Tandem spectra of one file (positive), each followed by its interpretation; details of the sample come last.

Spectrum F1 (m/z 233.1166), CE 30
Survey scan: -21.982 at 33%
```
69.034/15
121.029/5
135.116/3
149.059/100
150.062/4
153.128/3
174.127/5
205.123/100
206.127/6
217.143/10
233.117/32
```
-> The ion is C14H17O3+. Likely class: Organooxygen compounds. Eluted at 734 s.
Assigned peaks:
69.034 = C4H5O+ loss of C10H12O2
121.029 = C7H5O2+ loss of C7H12O
149.059 = C9H9O2+ loss of C5H8O
205.123 = C13H17O2+ loss of CO
233.117 = C14H17O3+ (precursor)

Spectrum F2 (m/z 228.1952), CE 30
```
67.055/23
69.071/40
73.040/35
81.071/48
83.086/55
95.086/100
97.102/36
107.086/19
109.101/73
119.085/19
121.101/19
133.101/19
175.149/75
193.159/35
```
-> The ion is C13H26NO2+. Likely class: Fatty Acyls. Eluted at 798 s.
Assigned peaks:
67.055 = C5H7+ loss of C8H19NO2
69.071 = C5H9+ loss of C8H17NO2
81.071 = C6H9+ loss of C7H17NO2
83.086 = C6H11+ loss of C7H15NO2
95.086 = C7H11+ loss of C6H15NO2
97.102 = C7H13+ loss of C6H13NO2
107.086 = C8H11+ loss of C5H15NO2
109.101 = C8H13+ loss of C5H13NO2
119.085 = C9H11+ loss of C4H15NO2
121.101 = C9H13+ loss of C4H13NO2
133.101 = C10H13+ loss of C3H13NO2
175.149 = C13H19+ loss of 2 H2O + NH3
193.159 = C13H21O+ loss of H2O + NH3

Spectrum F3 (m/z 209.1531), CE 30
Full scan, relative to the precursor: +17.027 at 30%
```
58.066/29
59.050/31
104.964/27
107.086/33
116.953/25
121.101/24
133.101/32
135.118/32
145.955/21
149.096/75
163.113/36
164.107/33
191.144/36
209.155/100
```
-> The ion is C13H21O2+. Eluted at 715 s.
Assigned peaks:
59.050 = C3H7O+ loss of C10H14O
107.086 = C8H11+ loss of C5H10O2
121.101 = C9H13+ loss of C4H8O2
133.101 = C10H13+ loss of C3H8O2
135.118 = C10H15+ loss of C3H6O2
149.096 = C10H13O+ loss of C3H8O
163.113 = C11H15O+ loss of C2H6O
191.144 = C13H19O+ loss of H2O
209.155 = C13H21O2+ (precursor)
Ranked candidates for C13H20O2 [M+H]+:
Carvyl propionate, C=C(C)C1CC=C(C)C(OC(=O)CC)C1 (0.13)
none of these (0.87)

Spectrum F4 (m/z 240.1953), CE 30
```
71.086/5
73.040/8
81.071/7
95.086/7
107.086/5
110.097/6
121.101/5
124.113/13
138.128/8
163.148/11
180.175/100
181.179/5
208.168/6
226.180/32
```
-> The ion is C14H26NO2+. Eluted at 769 s.
Assigned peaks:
71.086 = C5H11+ loss of C9H15NO2
81.071 = C6H9+ loss of C8H17NO2
95.086 = C7H11+ loss of C7H15NO2
107.086 = C8H11+ loss of C6H15NO2
110.097 = C7H12N+ loss of C7H14O2
121.101 = C9H13+ loss of C5H13NO2
124.113 = C8H14N+ loss of C6H12O2
138.128 = C9H16N+ loss of C5H10O2
163.148 = C12H19+ loss of C2H7NO2
180.175 = C12H22N+ loss of C2H4O2

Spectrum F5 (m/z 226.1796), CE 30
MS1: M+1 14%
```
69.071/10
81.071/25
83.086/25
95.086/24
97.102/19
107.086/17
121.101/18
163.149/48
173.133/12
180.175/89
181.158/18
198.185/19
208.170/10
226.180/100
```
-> The ion is C13H24NO2+. Eluted at 776 s.
Assigned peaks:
69.071 = C5H9+ loss of C8H15NO2
81.071 = C6H9+ loss of C7H15NO2
83.086 = C6H11+ loss of C7H13NO2
95.086 = C7H11+ loss of C6H13NO2
97.102 = C7H13+ loss of C6H11NO2
107.086 = C8H11+ loss of C5H13NO2
121.101 = C9H13+ loss of C4H11NO2
163.149 = C12H19+ loss of CH5NO2
173.133 = C13H17+ loss of 2 H2O + NH3
180.175 = C12H22N+ loss of CH2O2
181.158 = C12H21O+ loss of CH3NO
198.185 = C12H24NO+ loss of CO
208.170 = C13H22NO+ loss of H2O
226.180 = C13H24NO2+ (precursor)

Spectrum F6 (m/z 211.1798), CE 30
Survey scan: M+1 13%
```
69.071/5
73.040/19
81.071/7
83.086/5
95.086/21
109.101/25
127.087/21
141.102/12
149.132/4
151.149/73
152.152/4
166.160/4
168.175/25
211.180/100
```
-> The ion is C12H23N2O+. Eluted at 797 s.
Assigned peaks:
69.071 = C5H9+ loss of C7H14N2O
73.040 = C2H5N2O+ loss of C10H18
81.071 = C6H9+ loss of C6H14N2O
83.086 = C6H11+ loss of C6H12N2O
95.086 = C7H11+ loss of C5H12N2O
109.101 = C8H13+ loss of C4H10N2O
127.087 = C6H11N2O+ loss of C6H12
141.102 = C7H13N2O+ loss of C5H10
151.149 = C11H19+ loss of CH4N2O
166.160 = C11H20N+ loss of CH3NO
168.175 = C11H22N+ loss of HNCO
211.180 = C12H23N2O+ (precursor)

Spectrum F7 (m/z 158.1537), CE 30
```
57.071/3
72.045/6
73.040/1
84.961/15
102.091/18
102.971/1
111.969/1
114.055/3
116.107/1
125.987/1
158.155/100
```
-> C9H20NO+; most likely C9H19NO as [M+H]+. No structure assigned. Eluted at 760 s.
Assigned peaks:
57.071 = C4H9+ loss of C5H11NO
72.045 = C3H6NO+ loss of C6H14
102.091 = C5H12NO+ loss of C4H8
158.155 = C9H20NO+ (precursor)
Ranked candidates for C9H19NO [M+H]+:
N,N-dimethylheptanamide, CCCCCCC(=O)N(C)C (0.06)
N,N-dibutylformamide, CCCCN(C=O)CCCC (0.05)
none of these (0.89)

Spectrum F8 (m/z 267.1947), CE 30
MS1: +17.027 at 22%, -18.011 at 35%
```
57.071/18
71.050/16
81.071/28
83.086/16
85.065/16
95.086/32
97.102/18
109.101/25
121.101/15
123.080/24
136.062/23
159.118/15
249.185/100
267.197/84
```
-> The ion is C16H27O3+. Eluted at 814 s.
Assigned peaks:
57.071 = C4H9+
71.050 = C4H7O+ loss of C12H20O2
81.071 = C6H9+ loss of C10H18O3
83.086 = C6H11+ loss of C10H16O3
85.065 = C5H9O+ loss of C11H18O2
95.086 = C7H11+ loss of C9H16O3
97.102 = C7H13+ loss of C9H14O3
109.101 = C8H13+ loss of C8H14O3
121.101 = C9H13+ loss of C7H14O3
123.080 = C8H11O+ loss of C8H16O2
249.185 = C16H25O2+ loss of H2O
267.197 = C16H27O3+ (precursor)

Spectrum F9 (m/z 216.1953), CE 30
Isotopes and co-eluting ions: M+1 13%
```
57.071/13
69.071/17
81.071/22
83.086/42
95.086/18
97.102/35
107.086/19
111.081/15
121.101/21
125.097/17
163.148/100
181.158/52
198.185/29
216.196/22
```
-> The ion is C12H26NO2+. Eluted at 729 s.
Assigned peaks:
57.071 = C4H9+ loss of C8H17NO2
69.071 = C5H9+ loss of C7H17NO2
81.071 = C6H9+ loss of C6H17NO2
83.086 = C6H11+ loss of C6H15NO2
95.086 = C7H11+ loss of C5H15NO2
97.102 = C7H13+ loss of C5H13NO2
107.086 = C8H11+ loss of C4H15NO2
111.081 = C7H11O+ loss of C5H15NO
121.101 = C9H13+ loss of C3H13NO2
163.148 = C12H19+ loss of 2 H2O + NH3
181.158 = C12H21O+ loss of H2O + NH3
216.196 = C12H26NO2+ (precursor)

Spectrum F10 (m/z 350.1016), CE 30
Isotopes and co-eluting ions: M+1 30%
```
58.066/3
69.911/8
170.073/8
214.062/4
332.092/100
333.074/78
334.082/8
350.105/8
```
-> C20H16NO5+; most likely C20H15NO5 as [M+H]+. No structure assigned. Likely class: Benzene and substituted derivatives. Eluted at 796 s.
Assigned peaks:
332.092 = C20H14NO4+ loss of H2O
350.105 = C20H16NO5+ (precursor)
Ranked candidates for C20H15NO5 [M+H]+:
NC(=O)c1ccc(Oc2ccc(Oc3ccc(C(=O)O)cc3)cc2)cc1 (in silico) (0.15)
none of these (0.85)

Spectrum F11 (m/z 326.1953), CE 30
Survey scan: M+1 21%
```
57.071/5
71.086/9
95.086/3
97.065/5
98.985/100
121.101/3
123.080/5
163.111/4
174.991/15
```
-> No annotation. Eluted at 760 s.

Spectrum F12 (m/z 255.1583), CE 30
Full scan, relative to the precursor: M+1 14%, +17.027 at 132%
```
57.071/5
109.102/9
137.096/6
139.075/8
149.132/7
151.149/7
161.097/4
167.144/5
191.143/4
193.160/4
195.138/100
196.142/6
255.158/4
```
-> C14H23O4+; most likely C14H22O4 as [M+H]+. No structure assigned. Eluted at 760 s.
Assigned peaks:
57.071 = C4H9+ loss of C10H14O4
109.102 = C8H13+ loss of C6H10O4
137.096 = C9H13O+ loss of C5H10O3
139.075 = C8H11O2+ loss of C6H12O2
151.149 = C11H19+ loss of C3H4O4
161.097 = C11H13O+ loss of C3H10O3
167.144 = C11H19O+ loss of C3H4O3
191.143 = C13H19O+ loss of CH2O2 + H2O
195.138 = C12H19O2+ loss of C2H4O2
255.158 = C14H23O4+ (precursor)

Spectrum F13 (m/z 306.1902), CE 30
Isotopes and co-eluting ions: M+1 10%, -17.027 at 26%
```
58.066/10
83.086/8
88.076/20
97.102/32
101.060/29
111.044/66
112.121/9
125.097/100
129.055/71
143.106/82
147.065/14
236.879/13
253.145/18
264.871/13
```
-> C14H28NO6+; most likely C14H24O6 as [M+NH4]+. No structure assigned. Eluted at 724 s.
Assigned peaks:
83.086 = C6H11+
97.102 = C7H13+
101.060 = C5H9O2+
111.044 = C6H7O2+ loss of C8H21NO4
125.097 = C8H13O+ loss of C6H15NO5
129.055 = C6H9O3+ loss of C8H19NO3
147.065 = C6H11O4+ loss of C8H17NO2
253.145 = C14H21O4+ loss of 2 H2O + NH3
Ranked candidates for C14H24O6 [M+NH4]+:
2-butyl-2-ethyl-3,3-dihydroxy-1,4-dioxecane-5,10-dione, CCCCC1(CC)OC(=O)CCCCC(=O)OC1(O)O (0.08)
Mono(2-ethyl-5-carboxypentyl) adipate, CCC(CCCC(=O)O)COC(=O)CCCCC(=O)O (0.07)
2-hydroxy-2-(5-hydroxyheptyl)-1,3-dioxonane-4,9-dione, CCC(O)CCCCC1(O)OC(=O)CCCCC(=O)O1 (0.05)
2-hydroxy-2-(7-hydroxyheptan-3-yl)-1,3-dioxonane-4,9-dione, CCC(CCCCO)C1(O)OC(=O)CCCCC(=O)O1 (0.05)
O=C(O)CCCCCCCOC(=O)CCCCC(=O)O (in silico) (0.04)
none of these (0.71)

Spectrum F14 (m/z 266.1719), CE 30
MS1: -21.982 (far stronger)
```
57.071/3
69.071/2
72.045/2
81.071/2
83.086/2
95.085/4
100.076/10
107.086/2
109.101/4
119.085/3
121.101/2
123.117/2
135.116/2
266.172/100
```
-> The ion is C13H25NNaO3+. Another ion of the same compound would help confirm this. Eluted at 767 s.
Assigned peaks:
57.071 = C4H9+
69.071 = C5H9+ loss of C8H16NNaO3
72.045 = C3H6NO+ loss of C10H19NaO2
81.071 = C6H9+ loss of C7H16NNaO3
83.086 = C6H11+ loss of C7H14NNaO3
95.085 = C7H11+ loss of C6H14NNaO3
100.076 = C5H10NO+ loss of C8H15NaO2
107.086 = C8H11+ loss of C5H14NNaO3
109.101 = C8H13+ loss of C5H12NNaO3
119.085 = C9H11+ loss of C4H14NNaO3
121.101 = C9H13+ loss of C4H12NNaO3
123.117 = C9H15+ loss of C4H10NNaO3
266.172 = C13H25NNaO3+ (precursor)

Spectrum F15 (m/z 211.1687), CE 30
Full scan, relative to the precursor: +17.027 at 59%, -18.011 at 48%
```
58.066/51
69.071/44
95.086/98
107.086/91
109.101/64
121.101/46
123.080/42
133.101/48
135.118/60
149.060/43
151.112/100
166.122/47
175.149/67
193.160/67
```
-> C13H23O2+; most likely C13H22O2 as [M+H]+. No structure assigned. Eluted at 758 s.
Assigned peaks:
69.071 = C5H9+ loss of C8H14O2
95.086 = C7H11+ loss of C6H12O2
107.086 = C8H11+ loss of C5H12O2
109.101 = C8H13+ loss of C5H10O2
121.101 = C9H13+ loss of C4H10O2
123.080 = C8H11O+ loss of C5H12O
133.101 = C10H13+ loss of C3H10O2
135.118 = C10H15+ loss of C3H8O2
151.112 = C10H15O+ loss of C3H8O
175.149 = C13H19+ loss of 2 H2O
193.160 = C13H21O+ loss of H2O

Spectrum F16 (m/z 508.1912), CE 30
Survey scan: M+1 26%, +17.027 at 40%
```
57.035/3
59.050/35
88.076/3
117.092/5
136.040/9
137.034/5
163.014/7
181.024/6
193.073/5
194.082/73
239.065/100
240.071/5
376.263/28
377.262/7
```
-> No annotation. Eluted at 762 s.

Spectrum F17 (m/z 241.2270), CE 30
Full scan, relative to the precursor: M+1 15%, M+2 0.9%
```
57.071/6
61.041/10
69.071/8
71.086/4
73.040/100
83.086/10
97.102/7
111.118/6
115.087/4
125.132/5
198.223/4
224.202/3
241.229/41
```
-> C14H29N2O+; most likely C14H28N2O as [M+H]+. No structure assigned. Eluted at 759 s.
Assigned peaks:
57.071 = C4H9+ loss of C10H20N2O
69.071 = C5H9+ loss of C9H20N2O
73.040 = C2H5N2O+ loss of C12H24
83.086 = C6H11+ loss of C8H18N2O
97.102 = C7H13+ loss of C7H16N2O
111.118 = C8H15+ loss of C6H14N2O
125.132 = C9H17+ loss of C5H12N2O
241.229 = C14H29N2O+ (precursor)
Ranked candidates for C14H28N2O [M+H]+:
4-undecylimidazolidin-2-one, CCCCCCCCCCCC1CNC(=O)N1 (0.08)
5,5-dipentyl-1,3-diazinan-2-one, CCCCCC1(CCCCC)CNC(=O)NC1 (0.07)
4,5,6-tri(propan-2-yl)-1,3-diazepan-2-one, CC(C)C1CNC(=O)NC(C(C)C)C1C(C)C (0.04)
CCCCCC1(CCCCC)CCNC(=O)N1 (in silico) (0.03)
none of these (0.78)

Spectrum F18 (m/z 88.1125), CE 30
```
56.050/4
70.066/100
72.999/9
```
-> No confident match or formula. Eluted at 726 s.

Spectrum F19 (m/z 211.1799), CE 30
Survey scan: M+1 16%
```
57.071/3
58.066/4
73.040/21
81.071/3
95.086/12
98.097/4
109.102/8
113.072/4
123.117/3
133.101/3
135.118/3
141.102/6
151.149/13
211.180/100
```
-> C12H23N2O+; most likely C12H22N2O as [M+H]+. No structure assigned. Eluted at 765 s.
Assigned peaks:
57.071 = C4H9+ loss of C8H14N2O
58.066 = C3H8N+ loss of C9H15NO
73.040 = C2H5N2O+ loss of C10H18
81.071 = C6H9+ loss of C6H14N2O
95.086 = C7H11+ loss of C5H12N2O
98.097 = C6H12N+ loss of C6H11NO
109.102 = C8H13+ loss of C4H10N2O
113.072 = C5H9N2O+ loss of C7H14
123.117 = C9H15+ loss of C3H8N2O
133.101 = C10H13+ loss of C2H10N2O
135.118 = C10H15+ loss of C2H8N2O
141.102 = C7H13N2O+ loss of C5H10
151.149 = C11H19+ loss of CH4N2O
211.180 = C12H23N2O+ (precursor)

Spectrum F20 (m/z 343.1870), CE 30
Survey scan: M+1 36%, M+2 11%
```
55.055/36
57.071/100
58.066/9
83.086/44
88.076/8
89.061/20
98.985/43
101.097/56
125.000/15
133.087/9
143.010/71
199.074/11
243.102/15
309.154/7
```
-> C14H32O7P+; most likely C14H31O7P as [M+H]+. No structure assigned. Likely class: Organic phosphoric acids and derivatives. Eluted at 794 s.
Assigned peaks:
55.055 = C4H7+
57.071 = C4H9+
83.086 = C6H11+
89.061 = C4H9O2+
98.985 = H4O4P+
101.097 = C6H13O+
125.000 = C2H6O4P+
133.087 = C6H13O3+
143.010 = C2H8O5P+
199.074 = C6H16O5P+ loss of C8H16O2
Ranked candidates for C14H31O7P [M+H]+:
bis(2-butoxyethyl) 2-hydroxyethyl phosphate, CCCCOCCOP(=O)(OCCO)OCCOCCCC (0.30)
CCCCOCCOCCOP(=O)(O)OCCOCCCC (in silico) (0.11)
none of these (0.59)

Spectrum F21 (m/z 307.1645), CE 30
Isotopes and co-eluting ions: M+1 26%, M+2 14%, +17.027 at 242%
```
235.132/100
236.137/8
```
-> Unassigned. Eluted at 747 s.

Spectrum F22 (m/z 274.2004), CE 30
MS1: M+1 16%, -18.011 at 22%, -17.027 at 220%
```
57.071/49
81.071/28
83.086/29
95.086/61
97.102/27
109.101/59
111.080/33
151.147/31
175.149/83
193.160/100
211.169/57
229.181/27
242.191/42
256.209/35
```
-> The ion is C14H28NO4+. Eluted at 730 s.
Assigned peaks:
57.071 = C4H9+
81.071 = C6H9+ loss of C8H19NO4
83.086 = C6H11+ loss of C8H17NO4
95.086 = C7H11+ loss of C7H17NO4
97.102 = C7H13+ loss of C7H15NO4
109.101 = C8H13+ loss of C6H15NO4
111.080 = C7H11O+ loss of C7H17NO3
175.149 = C13H19+ loss of CH9NO4
193.160 = C13H21O+ loss of CH7NO3
229.181 = C13H25O3+ loss of CH3NO

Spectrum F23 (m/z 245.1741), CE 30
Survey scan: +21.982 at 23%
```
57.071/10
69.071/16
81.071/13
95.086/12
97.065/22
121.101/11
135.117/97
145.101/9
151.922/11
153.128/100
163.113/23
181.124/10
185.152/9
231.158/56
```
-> C13H25O4+; most likely C13H24O4 as [M+H]+. No structure assigned. Eluted at 735 s.
Assigned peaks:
57.071 = C4H9+ loss of C9H16O4
69.071 = C5H9+ loss of C8H16O4
81.071 = C6H9+ loss of C7H16O4
95.086 = C7H11+ loss of C6H14O4
97.065 = C6H9O+ loss of C7H16O3
121.101 = C9H13+ loss of C4H12O4
135.117 = C10H15+ loss of C3H10O4
145.101 = C11H13+ loss of C2H12O4
153.128 = C10H17O+ loss of C3H8O3
163.113 = C11H15O+ loss of C2H10O3
181.124 = C11H17O2+ loss of C2H8O2
Ranked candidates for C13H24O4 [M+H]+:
Dimethyl undecanedioate, COC(=O)CCCCCCCCCC(=O)OC (0.14)
12-methoxy-12-oxododecanoic acid, COC(=O)CCCCCCCCCCC(=O)O (0.04)
none of these (0.82)

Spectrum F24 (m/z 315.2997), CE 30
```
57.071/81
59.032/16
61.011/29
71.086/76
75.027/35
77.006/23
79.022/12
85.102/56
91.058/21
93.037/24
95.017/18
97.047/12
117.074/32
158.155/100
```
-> The ion is C18H39N2O2+. Eluted at 764 s.
Assigned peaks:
57.071 = C4H9+
71.086 = C5H11+
85.102 = C6H13+
158.155 = C9H20NO+ loss of C9H19NO

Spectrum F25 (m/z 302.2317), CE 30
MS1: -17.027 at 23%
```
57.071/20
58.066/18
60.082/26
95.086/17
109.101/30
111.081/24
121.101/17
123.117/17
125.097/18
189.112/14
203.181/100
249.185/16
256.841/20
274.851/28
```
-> The ion is C16H32NO4+. Eluted at 769 s.
Assigned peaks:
57.071 = C4H9+
95.086 = C7H11+
109.101 = C8H13+ loss of C8H19NO4
111.081 = C7H11O+ loss of C9H21NO3
121.101 = C9H13+ loss of C7H19NO4
123.117 = C9H15+ loss of C7H17NO4
125.097 = C8H13O+ loss of C8H19NO3
189.112 = C9H17O4+ loss of C7H15N
203.181 = C15H23+ loss of CH9NO4
249.185 = C16H25O2+ loss of 2 H2O + NH3

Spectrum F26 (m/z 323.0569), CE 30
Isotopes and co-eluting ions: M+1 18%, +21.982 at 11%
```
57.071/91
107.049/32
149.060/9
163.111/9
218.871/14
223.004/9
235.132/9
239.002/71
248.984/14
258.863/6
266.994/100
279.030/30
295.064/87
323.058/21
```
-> No annotation. Eluted at 742 s.

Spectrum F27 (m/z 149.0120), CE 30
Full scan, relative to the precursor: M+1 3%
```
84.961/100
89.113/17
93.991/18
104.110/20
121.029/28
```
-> No annotation. Eluted at 798 s.

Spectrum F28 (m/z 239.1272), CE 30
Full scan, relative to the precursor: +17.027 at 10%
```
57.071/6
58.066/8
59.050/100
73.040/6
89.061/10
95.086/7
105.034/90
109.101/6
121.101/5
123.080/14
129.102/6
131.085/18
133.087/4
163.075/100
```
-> C13H19O4+; most likely C13H18O4 as [M+H]+. No structure assigned. Eluted at 718 s.
Assigned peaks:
57.071 = C4H9+ loss of C9H10O4
59.050 = C3H7O+ loss of C10H12O3
89.061 = C4H9O2+ loss of C9H10O2
95.086 = C7H11+ loss of C6H8O4
105.034 = C7H5O+ loss of C6H14O3
109.101 = C8H13+ loss of C5H6O4
121.101 = C9H13+ loss of C4H6O4
123.080 = C8H11O+ loss of C5H8O3
131.085 = C10H11+ loss of C3H8O4
133.087 = C6H13O3+ loss of C7H6O
163.075 = C10H11O2+ loss of C3H8O2
Ranked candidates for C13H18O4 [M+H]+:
2-[2-(2-methoxyethoxy)ethoxy]-1-phenylethanone, COCCOCCOCC(=O)c1ccccc1 (0.14)
1-(2-hydroxypropoxy)propan-2-yl benzoate, CC(O)COCC(C)OC(=O)c1ccccc1 (0.09)
none of these (0.77)

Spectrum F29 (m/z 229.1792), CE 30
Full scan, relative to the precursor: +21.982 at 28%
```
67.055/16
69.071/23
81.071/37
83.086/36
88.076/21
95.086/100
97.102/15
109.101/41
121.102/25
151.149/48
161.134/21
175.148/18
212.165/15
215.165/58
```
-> C13H25O3+; most likely C13H24O3 as [M+H]+. No structure assigned. Likely class: Fatty Acyls. Eluted at 774 s.
Assigned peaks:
67.055 = C5H7+ loss of C8H18O3
69.071 = C5H9+ loss of C8H16O3
81.071 = C6H9+ loss of C7H16O3
83.086 = C6H11+ loss of C7H14O3
95.086 = C7H11+ loss of C6H14O3
97.102 = C7H13+ loss of C6H12O3
109.101 = C8H13+ loss of C5H12O3
121.102 = C9H13+ loss of C4H12O3
151.149 = C11H19+ loss of C2H6O3
161.134 = C12H17+ loss of CH8O3
175.148 = C13H19+ loss of 3 H2O
215.165 = C12H23O3+ loss of CH2

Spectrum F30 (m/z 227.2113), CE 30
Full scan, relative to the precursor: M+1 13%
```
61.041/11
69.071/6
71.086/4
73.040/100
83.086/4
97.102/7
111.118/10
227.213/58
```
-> C13H27N2O+; most likely C13H26N2O as [M+H]+. No structure assigned. Eluted at 728 s.
Assigned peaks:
69.071 = C5H9+ loss of C8H18N2O
73.040 = C2H5N2O+ loss of C11H22
97.102 = C7H13+ loss of C6H14N2O
111.118 = C8H15+ loss of C5H12N2O
227.213 = C13H27N2O+ (precursor)

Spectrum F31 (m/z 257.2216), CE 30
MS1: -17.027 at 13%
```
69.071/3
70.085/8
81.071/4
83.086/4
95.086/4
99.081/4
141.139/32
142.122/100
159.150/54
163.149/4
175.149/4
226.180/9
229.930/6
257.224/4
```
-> C14H29N2O2+; most likely C14H28N2O2 as [M+H]+. No structure assigned. Likely class: Fatty Acyls. Eluted at 780 s.
Assigned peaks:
95.086 = C7H11+ loss of C7H18N2O2
141.139 = C8H17N2+ loss of C6H12O2
142.122 = C8H16NO+ loss of C6H13NO
159.150 = C8H19N2O+ loss of C6H10O
163.149 = C12H19+ loss of C2H10N2O2
226.180 = C13H24NO2+ loss of CH5N
257.224 = C14H29N2O2+ (precursor)
Ranked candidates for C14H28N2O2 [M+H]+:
N-[2-(hexanoylamino)ethyl]hexanamide, CCCCCC(=O)NCCNC(=O)CCCCC (0.36)
2-ethyl-N-[2-(2-ethylbutanoylamino)ethyl]butanamide, CCC(CC)C(=O)NCCNC(=O)C(CC)CC (0.06)
none of these (0.58)

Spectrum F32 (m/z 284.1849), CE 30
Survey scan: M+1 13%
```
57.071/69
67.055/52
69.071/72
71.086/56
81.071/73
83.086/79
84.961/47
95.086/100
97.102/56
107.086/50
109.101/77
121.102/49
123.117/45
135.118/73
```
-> The ion is C15H26NO4+. Eluted at 721 s.
Assigned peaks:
57.071 = C4H9+
67.055 = C5H7+
69.071 = C5H9+
71.086 = C5H11+
81.071 = C6H9+
83.086 = C6H11+
95.086 = C7H11+ loss of C8H15NO4
97.102 = C7H13+ loss of C8H13NO4
107.086 = C8H11+ loss of C7H15NO4
109.101 = C8H13+ loss of C7H13NO4
121.102 = C9H13+ loss of C6H13NO4
123.117 = C9H15+ loss of C6H11NO4
135.118 = C10H15+ loss of C5H11NO4

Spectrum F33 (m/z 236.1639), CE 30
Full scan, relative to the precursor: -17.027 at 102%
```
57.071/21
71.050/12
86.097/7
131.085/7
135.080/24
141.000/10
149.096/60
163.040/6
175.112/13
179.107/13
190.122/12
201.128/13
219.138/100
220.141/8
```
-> C14H22NO2+; most likely C14H18O2 as [M+NH4]+. No structure assigned. Eluted at 809 s.
Assigned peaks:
57.071 = C4H9+ loss of C10H13NO2
71.050 = C4H7O+ loss of C10H15NO
131.085 = C10H11+ loss of C4H11NO2
135.080 = C9H11O+ loss of C5H11NO
149.096 = C10H13O+ loss of C4H9NO
175.112 = C12H15O+ loss of C2H7NO
179.107 = C11H15O2+ loss of C3H7N
201.128 = C14H17O+ loss of H2O + NH3
219.138 = C14H19O2+ loss of NH3

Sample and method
Source: Homo sapiens
Acquired on: Agilent 6545 QTOF
Preparation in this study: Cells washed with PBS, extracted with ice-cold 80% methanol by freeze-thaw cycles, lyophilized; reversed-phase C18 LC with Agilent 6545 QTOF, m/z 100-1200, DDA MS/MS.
Genotype: KDM2B knockdown (shKDM2B)
Extract: 80% methanol
Material: breast cancer cells
Strain: MDA-MB-231
Sample: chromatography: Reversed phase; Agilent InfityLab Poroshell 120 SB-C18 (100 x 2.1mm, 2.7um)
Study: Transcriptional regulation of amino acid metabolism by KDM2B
